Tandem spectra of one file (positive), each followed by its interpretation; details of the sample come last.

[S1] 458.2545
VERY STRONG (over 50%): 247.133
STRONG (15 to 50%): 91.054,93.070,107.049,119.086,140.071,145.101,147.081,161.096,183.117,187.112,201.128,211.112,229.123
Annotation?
The ion is C26H36NO6+. Eluted at 4.9 min.
Chance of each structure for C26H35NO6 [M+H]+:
- Lactimidomycin, CC(=CC(C)C(=O)CC(O)CC1CC(=O)NC(=O)C1)C1OC(=O)C=CCCC=CC=CC1C, p=0.16
- none of these, p=0.84
Peaks:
- m/z 247.133 C15H19O3+
- m/z 229.123 C15H17O2+
- m/z 211.112 C15H15O+
- m/z 201.128 C14H17O+
- m/z 187.112 C13H15O+
- m/z 183.117 C14H15+
- m/z 161.096 C11H13O+
- m/z 147.081 C10H11O+
- m/z 145.101 C11H13+
- m/z 140.071 C7H10NO2+
- m/z 119.086 C9H11+
- m/z 107.049 C7H7O+
- m/z 93.070 C7H9+
- m/z 91.054 C7H7+

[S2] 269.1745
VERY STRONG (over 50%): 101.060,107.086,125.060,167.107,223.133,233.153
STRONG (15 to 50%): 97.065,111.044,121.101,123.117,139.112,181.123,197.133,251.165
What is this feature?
The ion is C15H25O4+. Eluted at 4.8 min.
Peaks:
- m/z 251.165 C15H23O3+ (loss of H2O)
- m/z 233.153 C15H21O2+ (loss of 2 H2O)
- m/z 223.133 C13H19O3+ (loss of C2H6O)
- m/z 197.133 C15H17+ (loss of H8O4)
- m/z 181.123 C11H17O2+ (loss of C4H8O2)
- m/z 167.107 C10H15O2+
- m/z 139.112 C9H15O+
- m/z 125.060 C7H9O2+
- m/z 123.117 C9H15+
- m/z 121.101 C9H13+
- m/z 111.044 C6H7O2+
- m/z 107.086 C8H11+
- m/z 101.060 C5H9O2+
- m/z 97.065 C6H9O+

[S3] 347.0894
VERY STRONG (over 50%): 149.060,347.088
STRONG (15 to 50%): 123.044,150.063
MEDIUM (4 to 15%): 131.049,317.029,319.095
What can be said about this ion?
No confident match or formula. Eluted at 4.8 min.

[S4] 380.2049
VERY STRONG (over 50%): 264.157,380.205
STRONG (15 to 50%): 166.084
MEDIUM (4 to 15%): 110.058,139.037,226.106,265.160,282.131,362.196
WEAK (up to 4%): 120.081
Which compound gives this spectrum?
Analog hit: 3-hydroxy-6-[[(E)-3-hydroxy-2,4-dimethylhept-4-enoyl]amino]-2,4-dimethyl-5-oxohexanoic acid | CCC=C(C)C(O)C(C)C(=O)NCC(=O)C(C)C(O)C(C)C(=O)O | [M+Na]+ | delta +14.0157 | +CH2. So [M+Na]+ of C18H31NO6. Probably one more CH2 (methylated form or homolog); the site is not known. The formula is firmer than the structure. Eluted at 4.7 min.
Peaks:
- m/z 380.205 C18H31NNaO6+ precursor
- m/z 282.131 C12H21NNaO5+ (loss of C6H10O)
- m/z 264.157 C13H23NNaO3+
- m/z 226.106 C9H17NNaO4+
- m/z 166.084 C7H13NNaO2+
- m/z 139.037 C5H8NaO3+
- m/z 110.058 C4H9NNaO+

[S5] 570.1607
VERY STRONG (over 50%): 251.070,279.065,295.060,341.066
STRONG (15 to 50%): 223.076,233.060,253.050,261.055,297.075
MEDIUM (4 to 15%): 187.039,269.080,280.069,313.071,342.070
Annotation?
Likely formula C28H24O12 ([M+NH4]+, ion C28H28NO12+). Eluted at 4.7 min.
Peaks:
- m/z 341.066 C18H13O7+
- m/z 313.071 C17H13O6+
- m/z 297.075 C17H13O5+
- m/z 295.060 C17H11O5+
- m/z 279.065 C17H11O4+
- m/z 269.080 C16H13O4+
- m/z 261.055 C17H9O3+
- m/z 253.050 C15H9O4+
- m/z 251.070 C16H11O3+
- m/z 233.060 C16H9O2+
- m/z 223.076 C15H11O2+
- m/z 187.039 C11H7O3+

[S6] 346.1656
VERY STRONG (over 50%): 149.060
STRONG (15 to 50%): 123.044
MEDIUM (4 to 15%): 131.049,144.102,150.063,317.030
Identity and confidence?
The ion is C19H24NO5+. Eluted at 4.8 min.
Peaks:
- m/z 149.060 C9H9O2+
- m/z 131.049 C9H7O+
- m/z 123.044 C7H7O2+

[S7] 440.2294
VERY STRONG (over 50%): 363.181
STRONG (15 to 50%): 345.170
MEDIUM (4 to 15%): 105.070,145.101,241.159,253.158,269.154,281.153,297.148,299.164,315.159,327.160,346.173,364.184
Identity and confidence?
Likely formula C22H30O8 ([M+NH4]+, ion C22H34NO8+). Eluted at 5.0 min.
Peaks:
- m/z 363.181 C20H27O6+ (loss of C2H7NO2)
- m/z 345.170 C20H25O5+ (loss of C2H9NO3)
- m/z 327.160 C20H23O4+
- m/z 315.159 C19H23O4+
- m/z 299.164 C19H23O3+
- m/z 297.148 C19H21O3+
- m/z 281.153 C19H21O2+
- m/z 241.159 C17H21O+
- m/z 145.101 C11H13+
- m/z 105.070 C8H9+

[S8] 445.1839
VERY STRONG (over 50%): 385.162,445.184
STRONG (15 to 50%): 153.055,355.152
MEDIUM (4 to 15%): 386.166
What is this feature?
The ion is C22H30NaO8+. Eluted at 5.0 min.
Chance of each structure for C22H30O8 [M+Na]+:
- CC(=O)OC1CC(O)(CO)C(O)(CCc2ccoc2)C23CCCC(C)(C(=O)OC2)C13, p=0.22
- CC(=O)OC1CC(C)(O)C(O)(CCc2ccoc2)C23CCCC(CO)(C(=O)OC2)C13, p=0.14
- none of these, p=0.64
Peaks:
- m/z 445.184 C22H30NaO8+ precursor
- m/z 385.162 C20H26NaO6+ (loss of C2H4O2)
- m/z 355.152 C19H24NaO5+ (loss of C3H6O3)
- m/z 153.055 C8H9O3+

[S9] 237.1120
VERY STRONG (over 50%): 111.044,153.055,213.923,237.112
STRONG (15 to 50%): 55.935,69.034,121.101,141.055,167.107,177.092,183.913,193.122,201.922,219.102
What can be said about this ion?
The ion is C13H17O4+. Eluted at 4.7 min.
Peaks:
- m/z 237.112 C13H17O4+ precursor
- m/z 219.102 C13H15O3+ (loss of H2O)
- m/z 193.122 C12H17O2+ (loss of CO2)
- m/z 177.092 C11H13O2+ (loss of C2H4O2)
- m/z 167.107 C10H15O2+ (loss of C3H2O2)
- m/z 153.055 C8H9O3+ (loss of C5H8O)
- m/z 141.055 C7H9O3+ (loss of C6H8O)
- m/z 121.101 C9H13+
- m/z 111.044 C6H7O2+
- m/z 69.034 C4H5O+

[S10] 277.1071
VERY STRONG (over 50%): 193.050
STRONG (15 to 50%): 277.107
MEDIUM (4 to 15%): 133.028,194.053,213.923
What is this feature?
Likely formula C15H16O5 ([M+H]+, ion C15H17O5+). Likely class: Coumarins and derivatives. Eluted at 4.9 min.
Chance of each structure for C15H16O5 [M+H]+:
- 7-(2-hydroxy-3-methylbut-3-enoxy)-6-methoxychromen-2-one, C=C(C)C(O)COc1cc2oc(=O)ccc2cc1OC, p=0.07
- 7-[(3,3-dimethyloxiran-2-yl)methoxy]-6-methoxychromen-2-one, COc1cc2ccc(=O)oc2cc1OCC1OC1(C)C, p=0.04
- none of these, p=0.89
Peaks:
- m/z 277.107 C15H17O5+ precursor
- m/z 193.050 C10H9O4+ (loss of C5H8O)
- m/z 133.028 C8H5O2+

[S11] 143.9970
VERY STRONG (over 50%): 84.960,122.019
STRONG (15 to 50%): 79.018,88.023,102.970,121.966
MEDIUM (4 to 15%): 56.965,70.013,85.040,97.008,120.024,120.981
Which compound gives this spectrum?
Unassigned. Eluted at 4.7 min.

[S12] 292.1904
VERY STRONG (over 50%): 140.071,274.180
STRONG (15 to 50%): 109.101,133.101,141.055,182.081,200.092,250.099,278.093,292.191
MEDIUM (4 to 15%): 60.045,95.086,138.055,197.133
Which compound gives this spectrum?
Best ion formula, uncertain: C17H26NO3+. Eluted at 4.9 min.
Peaks:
- m/z 292.191 C17H26NO3+ precursor
- m/z 274.180 C17H24NO2+ (loss of H2O)
- m/z 197.133 C15H17+ (loss of C2H9NO3)
- m/z 182.081 C9H12NO3+
- m/z 141.055 C7H9O3+
- m/z 140.071 C7H10NO2+
- m/z 138.055 C7H8NO2+
- m/z 133.101 C10H13+
- m/z 109.101 C8H13+
- m/z 95.086 C7H11+
- m/z 60.045 C2H6NO+

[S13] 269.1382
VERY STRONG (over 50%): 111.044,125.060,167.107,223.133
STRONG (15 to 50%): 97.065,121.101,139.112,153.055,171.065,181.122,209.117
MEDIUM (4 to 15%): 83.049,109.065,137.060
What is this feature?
The ion is C14H21O5+. Eluted at 5.0 min.
Peaks:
- m/z 223.133 C13H19O3+ (loss of CH2O2)
- m/z 209.117 C12H17O3+ (loss of C2H4O2)
- m/z 181.122 C11H17O2+ (loss of C3H4O3)
- m/z 171.065 C8H11O4+ (loss of C6H10O)
- m/z 167.107 C10H15O2+
- m/z 153.055 C8H9O3+
- m/z 139.112 C9H15O+
- m/z 137.060 C8H9O2+
- m/z 125.060 C7H9O2+
- m/z 121.101 C9H13+
- m/z 111.044 C6H7O2+
- m/z 109.065 C7H9O+
- m/z 97.065 C6H9O+
- m/z 83.049 C5H7O+

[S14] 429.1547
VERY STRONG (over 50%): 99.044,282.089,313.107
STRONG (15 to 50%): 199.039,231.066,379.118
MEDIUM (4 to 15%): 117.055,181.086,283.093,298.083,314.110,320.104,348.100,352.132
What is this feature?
The ion is C23H25O8+. Eluted at 4.8 min.
Chance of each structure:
- COC(=O)C1C(c2cc(OC)c(OC)c(OC)c2)c2cc3c(cc2C(O)C1CO)OCO3 as [M+H-H2O]+, p=0.26
- COc1cc(C2c3cc4c(cc3C(OC)C3COC(=O)C23)OCO4)cc(OC)c1OC as [M+H]+, p=0.13
- COc1cc(C2c3cc4c(cc3C(OC)C3C(=O)OCC23)OCO4)cc(OC)c1OC as [M+H]+, p=0.08
- none of these, p=0.53
Peaks:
- m/z 379.118 C22H19O6+ (loss of CH6O2)
- m/z 348.100 C21H16O5+•
- m/z 320.104 C20H16O4+•
- m/z 313.107 C18H17O5+
- m/z 298.083 C17H14O5+•
- m/z 282.089 C17H14O4+•
- m/z 231.066 C13H11O4+
- m/z 199.039 C12H7O3+
- m/z 181.086 C10H13O3+
- m/z 117.055 C5H9O3+
- m/z 99.044 C5H7O2+

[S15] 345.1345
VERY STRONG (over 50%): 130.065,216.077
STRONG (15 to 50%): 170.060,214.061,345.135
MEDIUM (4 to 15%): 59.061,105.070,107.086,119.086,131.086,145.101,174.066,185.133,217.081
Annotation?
Likely formula C20H16N4O2 ([M+H]+, ion C20H17N4O2+). Eluted at 5.0 min.
Chance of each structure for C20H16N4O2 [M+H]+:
- Glyantrypine, O=C1NCc2nc3ccccc3c(=O)n2C1Cc1c[nH]c2ccccc12, p=0.26
- O=C1Cn2c(nc3ccccc3c2=O)C(Cc2c[nH]c3ccccc23)N1, p=0.06
- O=C1NCc2nc3ccccc3c(=O)n2C1Cc1cc2ccccc2[nH]1, p=0.04
- none of these, p=0.64
Peaks:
- m/z 345.135 C20H17N4O2+ precursor
- m/z 216.077 C11H10N3O2+
- m/z 214.061 C11H8N3O2+
- m/z 174.066 C9H8N3O+
- m/z 170.060 C11H8NO+
- m/z 131.086 C10H11+
- m/z 130.065 C9H8N+
- m/z 119.086 C9H11+
- m/z 107.086 C8H11+
- m/z 105.070 C8H9+
- m/z 59.061 C2H7N2+

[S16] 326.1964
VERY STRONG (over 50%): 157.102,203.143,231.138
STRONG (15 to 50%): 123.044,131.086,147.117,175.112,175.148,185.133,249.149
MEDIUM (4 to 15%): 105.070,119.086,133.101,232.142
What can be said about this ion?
The ion is C17H28NO5+. Eluted at 5.0 min.
Peaks:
- m/z 249.149 C15H21O3+ (loss of C2H7NO2)
- m/z 231.138 C15H19O2+ (loss of C2H9NO3)
- m/z 203.143 C14H19O+
- m/z 185.133 C14H17+
- m/z 175.148 C13H19+
- m/z 175.112 C12H15O+
- m/z 157.102 C12H13+
- m/z 147.117 C11H15+
- m/z 133.101 C10H13+
- m/z 131.086 C10H11+
- m/z 123.044 C7H7O2+
- m/z 119.086 C9H11+
- m/z 105.070 C8H9+

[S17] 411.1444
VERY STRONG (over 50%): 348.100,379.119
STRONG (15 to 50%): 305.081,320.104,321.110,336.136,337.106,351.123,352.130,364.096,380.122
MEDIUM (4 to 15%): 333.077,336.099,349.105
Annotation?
The ion is C23H23O7+. Eluted at 4.8 min.
Chance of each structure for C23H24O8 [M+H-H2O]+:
- COC(=O)C1C(CO)=Cc2cc3c(cc2C1c1cc(OC)c(OC)c(OC)c1)OCO3, p=0.39
- COC(=O)C1=Cc2cc3c(cc2C(c2cc(OC)c(OC)c(OC)c2)C1CO)OCO3 (in silico), p=0.04
- COc1cc(C2c3cc4c(cc3C(OC)C3COC(=O)C23)OCO4)cc(OC)c1OC, p=0.03
- COc1cc(C2c3cc4c(cc3C(OC)C3C(=O)OCC23)OCO4)cc(OC)c1OC, p=0.03
- none of these, p=0.51
Peaks:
- m/z 379.119 C22H19O6+ (loss of CH4O)
- m/z 364.096 C21H16O6+•
- m/z 352.130 C21H20O5+•
- m/z 351.123 C21H19O5+ (loss of C2H4O2)
- m/z 348.100 C21H16O5+•
- m/z 336.136 C21H20O4+•
- m/z 336.099 C20H16O5+•
- m/z 333.077 C20H13O5+ (loss of C3H10O2)
- m/z 320.104 C20H16O4+•
- m/z 305.081 C19H13O4+

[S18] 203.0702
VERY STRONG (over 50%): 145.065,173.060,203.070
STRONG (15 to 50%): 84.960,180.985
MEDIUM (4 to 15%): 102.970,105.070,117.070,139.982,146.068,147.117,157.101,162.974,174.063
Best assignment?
The ion is C12H11O3+. Possibly formed in the source. Eluted at 4.7 min.
Peaks:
- m/z 203.070 C12H11O3+ precursor
- m/z 173.060 C11H9O2+ (loss of CH2O)
- m/z 145.065 C10H9O+ (loss of C2H2O2)
- m/z 117.070 C9H9+ (loss of C3H2O3)
- m/z 105.070 C8H9+ (loss of C4H2O3)

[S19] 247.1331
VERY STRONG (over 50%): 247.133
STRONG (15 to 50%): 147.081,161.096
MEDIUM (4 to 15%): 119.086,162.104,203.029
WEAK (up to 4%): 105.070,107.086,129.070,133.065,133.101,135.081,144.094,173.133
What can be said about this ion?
The ion is C15H19O3+. Eluted at 4.9 min.
Peaks:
- m/z 247.133 C15H19O3+ precursor
- m/z 173.133 C13H17+ (loss of C2H2O3)
- m/z 162.104 C11H14O+•
- m/z 161.096 C11H13O+ (loss of C4H6O2)
- m/z 147.081 C10H11O+
- m/z 135.081 C9H11O+
- m/z 133.101 C10H13+
- m/z 133.065 C9H9O+
- m/z 129.070 C10H9+
- m/z 119.086 C9H11+
- m/z 107.086 C8H11+
- m/z 105.070 C8H9+

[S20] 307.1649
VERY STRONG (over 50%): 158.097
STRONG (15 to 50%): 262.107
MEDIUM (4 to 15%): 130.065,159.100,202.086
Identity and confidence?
The ion is C16H23N2O4+. Eluted at 4.8 min.
Peaks:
- m/z 262.107 C14H16NO4+ (loss of C2H7N)
- m/z 202.086 C12H12NO2+
- m/z 158.097 C11H12N+
- m/z 130.065 C9H8N+

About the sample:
Acquired on: Q-Exactive plus
Material: NIH standard mixture
Method: MS1 resolution 17K, TOP4
Dose: concentration level 1
Run type: standard
Title: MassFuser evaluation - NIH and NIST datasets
